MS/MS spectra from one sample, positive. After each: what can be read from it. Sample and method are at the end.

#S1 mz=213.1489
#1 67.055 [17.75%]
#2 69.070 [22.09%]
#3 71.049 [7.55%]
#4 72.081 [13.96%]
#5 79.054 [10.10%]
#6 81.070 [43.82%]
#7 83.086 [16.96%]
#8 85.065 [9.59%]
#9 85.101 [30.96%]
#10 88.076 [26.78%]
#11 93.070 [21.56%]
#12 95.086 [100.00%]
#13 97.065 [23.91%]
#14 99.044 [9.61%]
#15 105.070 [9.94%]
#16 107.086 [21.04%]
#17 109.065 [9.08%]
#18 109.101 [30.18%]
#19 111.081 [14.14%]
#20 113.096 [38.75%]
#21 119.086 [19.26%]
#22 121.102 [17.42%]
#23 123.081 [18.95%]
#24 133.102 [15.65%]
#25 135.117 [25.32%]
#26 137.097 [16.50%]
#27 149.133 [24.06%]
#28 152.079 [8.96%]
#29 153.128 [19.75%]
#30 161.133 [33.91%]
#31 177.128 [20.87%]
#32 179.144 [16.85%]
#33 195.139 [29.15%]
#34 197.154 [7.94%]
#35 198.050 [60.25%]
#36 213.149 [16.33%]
Composition C12H21O3+; not identified further. RT = 3.7 min.
Peak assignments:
67.055 C5H7+
69.070 C5H9+
71.049 C4H7O+
79.054 C6H7+
81.070 C6H9+
83.086 C6H11+
85.065 C5H9O+
85.101 C6H13+
93.070 C7H9+
95.086 C7H11+
97.065 C6H9O+
99.044 C5H7O2+
105.070 C8H9+
107.086 C8H11+
109.065 C7H9O+
109.101 C8H13+
111.081 C7H11O+
113.096 C7H13O+
119.086 C9H11+ loss of C3H10O3
121.102 C9H13+ loss of C3H8O3
123.081 C8H11O+ loss of C4H10O2
133.102 C10H13+ loss of C2H8O3
135.117 C10H15+ loss of C2H6O3
137.097 C9H13O+ loss of C3H8O2
149.133 C11H17+ loss of CH2O2 + H2O
153.128 C10H17O+ loss of C2H4O2
177.128 C12H17O+ loss of 2 H2O
195.139 C12H19O2+ loss of H2O
213.149 precursor

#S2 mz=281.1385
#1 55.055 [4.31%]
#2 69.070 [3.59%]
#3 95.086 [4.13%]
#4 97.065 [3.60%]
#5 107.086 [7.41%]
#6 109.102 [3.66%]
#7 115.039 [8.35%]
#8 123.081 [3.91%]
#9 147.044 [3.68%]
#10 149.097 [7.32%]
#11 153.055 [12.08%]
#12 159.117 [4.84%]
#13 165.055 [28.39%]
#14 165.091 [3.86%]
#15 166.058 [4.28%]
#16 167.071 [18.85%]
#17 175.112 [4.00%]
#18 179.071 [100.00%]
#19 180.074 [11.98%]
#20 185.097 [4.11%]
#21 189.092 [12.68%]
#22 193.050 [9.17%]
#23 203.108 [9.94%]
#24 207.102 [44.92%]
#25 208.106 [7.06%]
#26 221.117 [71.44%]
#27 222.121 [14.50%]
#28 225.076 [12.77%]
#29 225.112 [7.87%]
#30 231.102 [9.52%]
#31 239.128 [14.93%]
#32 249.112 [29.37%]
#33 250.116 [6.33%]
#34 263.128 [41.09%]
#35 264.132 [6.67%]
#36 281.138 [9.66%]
Composition C15H21O5+; not identified further. RT = 3.7 min.
Peak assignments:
55.055 C4H7+
95.086 C7H11+
107.086 C8H11+
115.039 C5H7O3+
149.097 C10H13O+
153.055 C8H9O3+
159.117 C12H15+
165.055 C9H9O3+
167.071 C9H11O3+
179.071 C10H11O3+
185.097 C13H13O+ loss of C2H8O4
189.092 C12H13O2+ loss of C3H8O3
193.050 C10H9O4+ loss of C5H12O
203.108 C13H15O2+ loss of C2H6O3
207.102 C12H15O3+ loss of C3H6O2
221.117 C13H17O3+ loss of C2H4O2
225.076 C11H13O5+ loss of C4H8
225.112 C12H17O4+ loss of C3H4O
231.102 C14H15O3+ loss of CH6O2
239.128 C13H19O4+ loss of C2H2O
249.112 C14H17O4+ loss of CH4O
263.128 C15H19O4+ loss of H2O
281.138 precursor

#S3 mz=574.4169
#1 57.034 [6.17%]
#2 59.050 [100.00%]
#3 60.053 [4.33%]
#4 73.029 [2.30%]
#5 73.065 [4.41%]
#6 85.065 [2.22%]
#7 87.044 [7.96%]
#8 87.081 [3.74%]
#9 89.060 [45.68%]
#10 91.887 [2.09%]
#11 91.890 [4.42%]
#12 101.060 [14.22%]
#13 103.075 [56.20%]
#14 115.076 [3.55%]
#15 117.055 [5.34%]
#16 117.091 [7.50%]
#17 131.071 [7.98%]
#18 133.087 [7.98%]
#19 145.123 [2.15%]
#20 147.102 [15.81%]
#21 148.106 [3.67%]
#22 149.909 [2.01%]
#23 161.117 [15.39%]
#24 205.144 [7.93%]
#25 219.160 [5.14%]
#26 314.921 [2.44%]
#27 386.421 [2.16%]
C27H60NO11+; most likely C27H56O11 as [M+NH4]+. No structure assigned. RT = 3.7 min.
Peak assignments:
57.034 C3H5O+
59.050 C3H7O+
73.065 C4H9O+
87.044 C4H7O2+
89.060 C4H9O2+
101.060 C5H9O2+
103.075 C5H11O2+
117.055 C5H9O3+
117.091 C6H13O2+
131.071 C6H11O3+
133.087 C6H13O3+
147.102 C7H15O3+
161.117 C8H17O3+
205.144 C10H21O4+
219.160 C11H23O4+

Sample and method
Species: Homo sapiens
Mass spectrometer: Q Exactive
Study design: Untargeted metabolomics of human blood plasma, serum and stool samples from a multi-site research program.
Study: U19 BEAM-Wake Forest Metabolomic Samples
